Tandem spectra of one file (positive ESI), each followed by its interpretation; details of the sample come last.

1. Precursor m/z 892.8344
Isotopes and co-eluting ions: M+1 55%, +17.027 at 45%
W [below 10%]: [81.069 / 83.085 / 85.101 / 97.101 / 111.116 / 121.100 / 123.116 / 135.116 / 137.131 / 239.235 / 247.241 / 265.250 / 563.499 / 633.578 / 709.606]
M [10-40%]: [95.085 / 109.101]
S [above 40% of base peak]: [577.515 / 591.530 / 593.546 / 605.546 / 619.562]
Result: Fragment formulas: 619.562 C40H75O4+, 593.546 C38H73O4+, 591.530 C38H71O4+. Lipid: TG 53:1 (C56H106O6, [M+NH4]+). Retention time: 15.9 min. Energy setting: 27.

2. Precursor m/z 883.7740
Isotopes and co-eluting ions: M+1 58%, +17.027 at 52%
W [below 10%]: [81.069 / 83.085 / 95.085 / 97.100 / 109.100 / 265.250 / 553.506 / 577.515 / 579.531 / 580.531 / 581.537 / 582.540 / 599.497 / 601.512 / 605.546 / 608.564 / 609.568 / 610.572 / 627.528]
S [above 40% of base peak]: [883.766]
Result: C55H104NaO6+; most likely C55H104O6 as [M+Na]+. No structure assigned. Class: Glycerolipids. Retention time: 15.9 min. Energy setting: 27.

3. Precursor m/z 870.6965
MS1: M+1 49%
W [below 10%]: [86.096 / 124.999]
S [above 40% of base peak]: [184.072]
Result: C50H97NO8P+; most likely C50H96NO8P as [M+H]+. No structure assigned. Class: Glycerophospholipids. Retention time: 15.9 min. Energy setting: 27.

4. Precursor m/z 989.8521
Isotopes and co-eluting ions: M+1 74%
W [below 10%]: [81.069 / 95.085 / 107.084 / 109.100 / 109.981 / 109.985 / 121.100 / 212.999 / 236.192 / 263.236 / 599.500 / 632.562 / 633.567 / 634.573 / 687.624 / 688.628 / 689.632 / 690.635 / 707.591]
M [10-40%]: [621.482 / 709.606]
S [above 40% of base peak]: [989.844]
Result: Peaks explained: 621.482 C39H66NaO4+, 95.085 C7H11+. C63H114NaO6+; most likely C63H114O6 as [M+Na]+. No structure assigned. Class: Glycerolipids. Retention time: 15.9 min. Energy setting: 27.

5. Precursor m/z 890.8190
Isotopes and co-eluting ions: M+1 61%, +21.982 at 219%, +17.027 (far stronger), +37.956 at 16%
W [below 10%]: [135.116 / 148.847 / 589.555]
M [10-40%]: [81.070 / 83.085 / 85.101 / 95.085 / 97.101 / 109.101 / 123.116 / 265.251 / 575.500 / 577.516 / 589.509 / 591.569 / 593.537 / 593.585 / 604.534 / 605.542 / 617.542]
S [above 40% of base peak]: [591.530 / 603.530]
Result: The ion is C56H108NO6+. Class: Glycerolipids. Retention time: 15.9 min. Energy setting: 27.

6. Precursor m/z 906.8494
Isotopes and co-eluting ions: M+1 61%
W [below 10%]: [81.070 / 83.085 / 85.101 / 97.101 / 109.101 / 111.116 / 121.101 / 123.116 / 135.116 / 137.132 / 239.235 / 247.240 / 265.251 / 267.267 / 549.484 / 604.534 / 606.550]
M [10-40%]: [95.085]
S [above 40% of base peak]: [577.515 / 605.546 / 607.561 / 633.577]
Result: Level 3: TG 54:1 | C57H108O6 | [M+NH4]+. Retention time: 15.9 min. Energy setting: 27.

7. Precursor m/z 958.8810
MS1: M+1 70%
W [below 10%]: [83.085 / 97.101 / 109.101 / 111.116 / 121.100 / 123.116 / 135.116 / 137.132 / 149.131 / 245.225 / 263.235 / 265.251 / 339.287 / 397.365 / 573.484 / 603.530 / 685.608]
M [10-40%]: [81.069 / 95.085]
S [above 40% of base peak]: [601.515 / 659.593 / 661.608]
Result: Main product ions: 661.608 C43H81O4+, 601.515 C39H69O4+. triacylglycerol; TG 58:3; C61H112O6; [M+NH4]+. Sum composition; the individual chains are not resolved. Retention time: 15.9 min. Energy setting: 27.

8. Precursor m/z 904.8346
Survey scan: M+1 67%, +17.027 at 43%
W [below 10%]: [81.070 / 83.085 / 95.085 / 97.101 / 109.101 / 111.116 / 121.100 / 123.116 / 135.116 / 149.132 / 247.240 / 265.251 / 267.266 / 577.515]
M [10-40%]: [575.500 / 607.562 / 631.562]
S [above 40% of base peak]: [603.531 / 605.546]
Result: Lipid: TG 54:2 (C57H106O6, [M+NH4]+). Sum composition; the individual chains are not resolved. Retention time: 15.9 min. Energy setting: 27.

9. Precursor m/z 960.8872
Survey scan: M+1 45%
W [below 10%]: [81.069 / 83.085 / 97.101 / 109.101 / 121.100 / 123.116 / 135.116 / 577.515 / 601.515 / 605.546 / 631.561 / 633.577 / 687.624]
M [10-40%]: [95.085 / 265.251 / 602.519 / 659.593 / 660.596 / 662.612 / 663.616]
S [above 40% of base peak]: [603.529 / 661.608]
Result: Tentative composition C61H118NO6+. Retention time: 15.9 min. Energy setting: 27.

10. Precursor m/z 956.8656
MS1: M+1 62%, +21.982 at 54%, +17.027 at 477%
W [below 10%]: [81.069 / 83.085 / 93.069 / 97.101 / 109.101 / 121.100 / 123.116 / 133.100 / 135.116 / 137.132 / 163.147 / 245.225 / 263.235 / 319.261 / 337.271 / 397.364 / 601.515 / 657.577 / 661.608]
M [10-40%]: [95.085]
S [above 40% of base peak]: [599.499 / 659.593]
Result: Fragments: 659.593 C43H79O4+, 599.499 C39H67O4+, 95.085 C7H11+. triacylglycerol; TG 58:4; C61H110O6; [M+NH4]+. Retention time: 15.9 min. Energy setting: 27.

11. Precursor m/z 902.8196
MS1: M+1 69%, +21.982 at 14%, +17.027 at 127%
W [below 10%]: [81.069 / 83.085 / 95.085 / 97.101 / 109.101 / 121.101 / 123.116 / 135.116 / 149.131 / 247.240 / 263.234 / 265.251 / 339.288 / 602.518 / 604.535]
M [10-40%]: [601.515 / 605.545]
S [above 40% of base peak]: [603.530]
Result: Peaks explained: 605.545 C39H73O4+, 603.530 C39H71O4+, 601.515 C39H69O4+, 265.251 C18H33O+, 109.101 C8H13+, 95.085 C7H11+. triacylglycerol; TG 54:3; C57H104O6; [M+NH4]+. Sum composition; the individual chains are not resolved. Retention time: 15.9 min. Energy setting: 27.

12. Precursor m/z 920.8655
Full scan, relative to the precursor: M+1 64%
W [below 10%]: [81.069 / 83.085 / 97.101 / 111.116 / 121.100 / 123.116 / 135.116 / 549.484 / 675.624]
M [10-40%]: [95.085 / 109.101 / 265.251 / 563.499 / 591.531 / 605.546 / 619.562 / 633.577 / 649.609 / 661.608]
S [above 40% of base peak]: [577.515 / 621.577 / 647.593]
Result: Fragments: 647.593 C42H79O4+, 621.577 C40H77O4+, 577.515 C37H69O4+. triacylglycerol; TG 55:1; C58H110O6; [M+NH4]+. Retention time: 15.9 min. Energy setting: 27.

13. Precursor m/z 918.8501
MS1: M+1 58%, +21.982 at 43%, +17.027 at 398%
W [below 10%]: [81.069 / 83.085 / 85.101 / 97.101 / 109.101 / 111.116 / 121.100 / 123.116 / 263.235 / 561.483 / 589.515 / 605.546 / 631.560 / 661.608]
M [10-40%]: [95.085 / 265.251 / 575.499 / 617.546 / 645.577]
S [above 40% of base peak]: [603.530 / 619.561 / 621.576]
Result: Fragments: 619.561 C40H75O4+, 603.530 C39H71O4+. triacylglycerol; TG 55:2; C58H108O6; [M+NH4]+. Retention time: 15.9 min. Energy setting: 27.

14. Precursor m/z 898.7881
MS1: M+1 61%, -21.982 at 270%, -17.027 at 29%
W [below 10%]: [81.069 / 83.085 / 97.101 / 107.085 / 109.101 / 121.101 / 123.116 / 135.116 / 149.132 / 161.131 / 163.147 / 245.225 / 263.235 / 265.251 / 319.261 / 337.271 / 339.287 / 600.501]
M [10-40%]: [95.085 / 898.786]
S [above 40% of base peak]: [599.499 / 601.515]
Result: Peaks explained: 601.515 C39H69O4+, 599.499 C39H67O4+, 95.085 C7H11+. C57H104NO6+; most likely C57H100O6 as [M+NH4]+. No structure assigned. Class: Glycerolipids. Retention time: 15.9 min. Energy setting: 27.

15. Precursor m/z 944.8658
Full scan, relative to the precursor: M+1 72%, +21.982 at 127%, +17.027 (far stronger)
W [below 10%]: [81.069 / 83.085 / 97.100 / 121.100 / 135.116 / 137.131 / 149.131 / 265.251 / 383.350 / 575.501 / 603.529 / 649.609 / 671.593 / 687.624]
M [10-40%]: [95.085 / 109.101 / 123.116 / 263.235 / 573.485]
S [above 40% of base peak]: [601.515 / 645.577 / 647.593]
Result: triacylglycerol; TG 57:3; C60H110O6; [M+NH4]+. Retention time: 15.9 min. Energy setting: 27.

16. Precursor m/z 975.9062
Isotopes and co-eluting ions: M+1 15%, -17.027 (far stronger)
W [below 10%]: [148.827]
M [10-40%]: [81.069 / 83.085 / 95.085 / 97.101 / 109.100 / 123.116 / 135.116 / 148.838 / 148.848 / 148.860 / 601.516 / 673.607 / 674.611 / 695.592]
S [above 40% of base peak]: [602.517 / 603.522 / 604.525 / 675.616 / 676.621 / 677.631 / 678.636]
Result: The ion is C61H119N2O6+. This ion alone may not settle the call. Retention time: 15.9 min. Energy setting: 27.

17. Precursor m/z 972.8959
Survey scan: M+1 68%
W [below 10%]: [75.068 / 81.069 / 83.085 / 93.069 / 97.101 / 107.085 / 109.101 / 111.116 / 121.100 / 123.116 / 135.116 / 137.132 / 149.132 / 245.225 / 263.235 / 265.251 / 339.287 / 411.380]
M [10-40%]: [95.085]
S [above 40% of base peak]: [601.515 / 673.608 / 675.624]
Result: triacylglycerol; TG 59:3; C62H114O6; [M+NH4]+. Retention time: 15.9 min. Energy setting: 27.

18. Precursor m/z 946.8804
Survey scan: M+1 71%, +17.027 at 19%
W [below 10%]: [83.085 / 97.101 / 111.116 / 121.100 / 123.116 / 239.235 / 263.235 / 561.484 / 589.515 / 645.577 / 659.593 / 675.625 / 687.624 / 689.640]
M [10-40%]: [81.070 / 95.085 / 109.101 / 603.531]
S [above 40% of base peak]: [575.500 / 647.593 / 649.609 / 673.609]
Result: [M+NH4]+ of TG 57:2, C60H112O6 (rule-based lipid annotation). Sum composition; the individual chains are not resolved. Retention time: 16.0 min. Energy setting: 27.

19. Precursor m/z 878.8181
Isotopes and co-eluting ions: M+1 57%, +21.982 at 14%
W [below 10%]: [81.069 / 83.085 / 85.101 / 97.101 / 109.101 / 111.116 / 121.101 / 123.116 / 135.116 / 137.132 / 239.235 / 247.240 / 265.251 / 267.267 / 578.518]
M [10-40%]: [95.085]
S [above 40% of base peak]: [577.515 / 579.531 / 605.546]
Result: Fragments: 605.546 C39H73O4+, 579.531 C37H71O4+, 577.515 C37H69O4+. Lipid: TG 52:1 (C55H104O6, [M+NH4]+). Retention time: 16.0 min. Energy setting: 27.

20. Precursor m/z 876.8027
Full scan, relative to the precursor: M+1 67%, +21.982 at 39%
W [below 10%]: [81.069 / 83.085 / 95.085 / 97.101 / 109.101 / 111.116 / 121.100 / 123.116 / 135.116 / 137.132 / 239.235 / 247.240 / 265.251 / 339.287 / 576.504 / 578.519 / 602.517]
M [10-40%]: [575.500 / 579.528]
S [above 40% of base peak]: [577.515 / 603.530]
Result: Level 3: TG 52:2 | C55H102O6 | [M+NH4]+. Sum composition; the individual chains are not resolved. Retention time: 16.0 min. Energy setting: 27.

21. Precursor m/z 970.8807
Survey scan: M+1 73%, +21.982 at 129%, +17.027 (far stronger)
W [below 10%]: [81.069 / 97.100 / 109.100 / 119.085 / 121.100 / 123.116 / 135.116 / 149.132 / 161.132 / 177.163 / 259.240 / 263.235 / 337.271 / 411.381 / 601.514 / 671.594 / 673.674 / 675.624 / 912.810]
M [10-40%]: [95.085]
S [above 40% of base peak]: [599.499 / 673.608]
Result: Lipid: TG 59:4 (C62H112O6, [M+NH4]+). Only the total of carbons and double bonds is known. Retention time: 16.0 min. Energy setting: 27.

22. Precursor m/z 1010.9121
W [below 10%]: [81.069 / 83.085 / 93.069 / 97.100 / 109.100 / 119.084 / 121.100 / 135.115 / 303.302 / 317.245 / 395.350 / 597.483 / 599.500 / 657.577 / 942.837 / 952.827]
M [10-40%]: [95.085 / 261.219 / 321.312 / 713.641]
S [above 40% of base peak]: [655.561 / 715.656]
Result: [M+NH4]+ of TG 62:5, C65H116O6 (rule-based lipid annotation). Retention time: 16.0 min. Energy setting: 27.

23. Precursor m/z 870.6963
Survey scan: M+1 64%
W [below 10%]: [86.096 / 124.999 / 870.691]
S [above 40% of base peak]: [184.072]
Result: C50H97NO8P+; most likely C50H96NO8P as [M+H]+. No structure assigned. Class: Glycerophospholipids. Retention time: 16.0 min. Energy setting: 27.

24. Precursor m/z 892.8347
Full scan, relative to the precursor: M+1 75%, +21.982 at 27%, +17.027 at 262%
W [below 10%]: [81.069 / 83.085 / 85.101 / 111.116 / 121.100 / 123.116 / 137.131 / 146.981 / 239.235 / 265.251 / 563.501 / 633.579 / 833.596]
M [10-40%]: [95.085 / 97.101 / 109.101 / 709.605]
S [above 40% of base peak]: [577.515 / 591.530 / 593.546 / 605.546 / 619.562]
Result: triacylglycerol; TG 53:1; C56H106O6; [M+NH4]+. Only the total of carbons and double bonds is known. Retention time: 16.0 min. Energy setting: 27.

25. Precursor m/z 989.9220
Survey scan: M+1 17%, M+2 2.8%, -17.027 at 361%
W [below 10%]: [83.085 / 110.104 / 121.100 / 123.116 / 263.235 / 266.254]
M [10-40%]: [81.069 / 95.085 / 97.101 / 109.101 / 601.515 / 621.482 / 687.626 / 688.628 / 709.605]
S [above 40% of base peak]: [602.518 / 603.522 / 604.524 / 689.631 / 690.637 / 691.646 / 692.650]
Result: The ion is C62H121N2O6+. This ion alone may not settle the call. Retention time: 16.0 min. Energy setting: 27.

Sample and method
Organism or sample type: Helicoverpa armigera
Instrument: Thermo Fusion Tribrid Orbitrap
Study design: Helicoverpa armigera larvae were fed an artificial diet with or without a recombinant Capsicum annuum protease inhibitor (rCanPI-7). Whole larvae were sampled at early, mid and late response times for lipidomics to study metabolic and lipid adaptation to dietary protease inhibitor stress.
Sample: treatment: artificial diet with rCanPI-7 protease inhibitor; material: whole larvae; medium: artificial diet; time: early response (0.5-6 h); method: positive mode
Data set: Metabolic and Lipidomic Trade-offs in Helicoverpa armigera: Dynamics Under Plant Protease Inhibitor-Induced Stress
